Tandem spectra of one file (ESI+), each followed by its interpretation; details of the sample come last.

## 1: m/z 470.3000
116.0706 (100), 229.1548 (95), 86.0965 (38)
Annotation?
Ion formula C22H40N5O6+; adduct and structure open. Estimated probability 0.98. Eluted at 67 s.
Peak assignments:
  m/z 86.0965 C5H12N+
  m/z 116.0706 C5H10NO2+
  m/z 229.1548 C11H21N2O3+

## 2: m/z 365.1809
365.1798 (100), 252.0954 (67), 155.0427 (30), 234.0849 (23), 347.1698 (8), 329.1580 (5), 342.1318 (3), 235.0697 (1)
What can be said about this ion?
Ion C15H26N4NaO5+, likely [M+Na]+ of C15H26N4O5; structure open. Estimated probability 0.99. Eluted at 71 s.
Peak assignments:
  m/z 155.0427 C4H8N2NaO3+
  m/z 234.0849 C9H13N3NaO3+
  m/z 252.0954 C9H15N3NaO4+
  m/z 347.1698 C15H24N4NaO4+ (loss of H2O)
  m/z 365.1798 precursor

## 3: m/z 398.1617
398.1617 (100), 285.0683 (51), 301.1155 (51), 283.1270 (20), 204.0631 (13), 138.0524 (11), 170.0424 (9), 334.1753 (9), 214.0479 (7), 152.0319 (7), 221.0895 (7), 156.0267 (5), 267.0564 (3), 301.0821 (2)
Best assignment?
Unassigned. Eluted at 76 s.

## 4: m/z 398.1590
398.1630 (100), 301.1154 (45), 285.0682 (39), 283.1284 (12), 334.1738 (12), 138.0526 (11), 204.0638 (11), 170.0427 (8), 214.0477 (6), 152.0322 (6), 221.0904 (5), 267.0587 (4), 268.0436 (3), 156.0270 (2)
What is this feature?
No confident match or formula. Eluted at 77 s.

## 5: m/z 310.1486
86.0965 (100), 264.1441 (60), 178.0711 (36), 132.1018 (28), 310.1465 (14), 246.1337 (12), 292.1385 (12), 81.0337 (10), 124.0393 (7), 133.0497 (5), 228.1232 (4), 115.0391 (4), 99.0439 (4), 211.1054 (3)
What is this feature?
Ion C12H24NO8+, likely [M+H]+ of C12H23NO8; structure open. Class: Carboxylic acids and derivatives. Estimated probability 1.00. Eluted at 81 s.
Peak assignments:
  m/z 81.0337 C5H5O+
  m/z 86.0965 C5H12N+
  m/z 124.0393 C6H6NO2+
  m/z 132.1018 C6H14NO2+
  m/z 133.0497 C5H9O4+
  m/z 178.0711 C6H12NO5+
  m/z 246.1337 C11H20NO5+ (loss of CH2O2 + H2O)
  m/z 264.1441 C11H22NO6+ (loss of CH2O2)
  m/z 292.1385 C12H22NO7+ (loss of H2O)
  m/z 310.1465 precursor
Structure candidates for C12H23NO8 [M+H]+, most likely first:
  CCC(C)C(NC(=O)C(O)C(O)C(O)C(O)CO)C(=O)O (in silico), p=16%
  CC(C)CC(NC(=O)C(O)C(O)C(O)C(O)CO)C(=O)O, p=12%
  none of these, p=72%

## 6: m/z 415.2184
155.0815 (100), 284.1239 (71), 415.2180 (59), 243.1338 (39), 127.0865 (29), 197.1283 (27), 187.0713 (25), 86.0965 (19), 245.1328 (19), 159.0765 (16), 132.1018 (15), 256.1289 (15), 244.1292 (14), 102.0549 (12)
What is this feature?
Ion C18H31N4O7+, likely [M+H]+ of C18H30N4O7; structure open. Class: Polypeptides. Estimated probability 1.00. Eluted at 84 s.
Peak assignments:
  m/z 86.0965 C5H12N+
  m/z 102.0549 C4H8NO2+
  m/z 127.0865 C6H11N2O+
  m/z 132.1018 C6H14NO2+
  m/z 155.0815 C7H11N2O2+
  m/z 159.0765 C6H11N2O3+
  m/z 187.0713 C7H11N2O4+
  m/z 197.1283 C10H17N2O2+
  m/z 243.1338 C11H19N2O4+
  m/z 244.1292 C10H18N3O4+
  m/z 256.1289 C11H18N3O4+
  m/z 284.1239 C12H18N3O5+
  m/z 415.2180 precursor
Structure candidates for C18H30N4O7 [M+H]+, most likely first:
  CC(C)CC(NC(=O)C(CCC(=O)O)NC(=O)CNC(=O)C1CCCN1)C(=O)O (in silico), p=6%
  CCC(C)C(NC(=O)C(CCC(=O)O)NC(=O)CNC(=O)C1CCCN1)C(=O)O (in silico), p=5%
  none of these, p=89%

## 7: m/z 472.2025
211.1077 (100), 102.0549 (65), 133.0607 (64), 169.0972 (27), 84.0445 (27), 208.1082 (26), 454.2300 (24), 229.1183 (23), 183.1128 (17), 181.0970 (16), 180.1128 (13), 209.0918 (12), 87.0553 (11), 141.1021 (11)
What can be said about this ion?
Ion C19H30N5O9+, likely [M+H]+ of C19H29N5O9; structure open. Class: Carboxylic acids and derivatives. Estimated probability 0.90. Eluted at 85 s.
Peak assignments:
  m/z 84.0445 C4H6NO+
  m/z 87.0553 C3H7N2O+
  m/z 102.0549 C4H8NO2+
  m/z 133.0607 C4H9N2O3+
  m/z 141.1021 C7H13N2O+
  m/z 169.0972 C8H13N2O2+
  m/z 180.1128 C9H14N3O+
  m/z 181.0970 C9H13N2O2+
  m/z 183.1128 C9H15N2O2+
  m/z 208.1082 C10H14N3O2+
  m/z 209.0918 C10H13N2O3+
  m/z 211.1077 C10H15N2O3+
  m/z 229.1183 C10H17N2O4+

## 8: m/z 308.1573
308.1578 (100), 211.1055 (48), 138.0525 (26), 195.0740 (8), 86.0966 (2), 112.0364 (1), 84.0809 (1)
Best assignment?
Ion C13H23N3NaO4+, likely [M+Na]+ of C13H23N3O4; structure open. Estimated probability 0.97. Eluted at 89 s.
Peak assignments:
  m/z 138.0525 C5H9NNaO2+
  m/z 195.0740 C7H12N2NaO3+
  m/z 211.1055 C8H16N2NaO3+ (loss of C5H7NO)
  m/z 308.1578 precursor

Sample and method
Species: Bacillus subtilis
Instrument: Q Exactive
Sample: time: 96 h; medium: LB agar; genotype: wild type
Study: Pseud Bac timecourse 2
Repository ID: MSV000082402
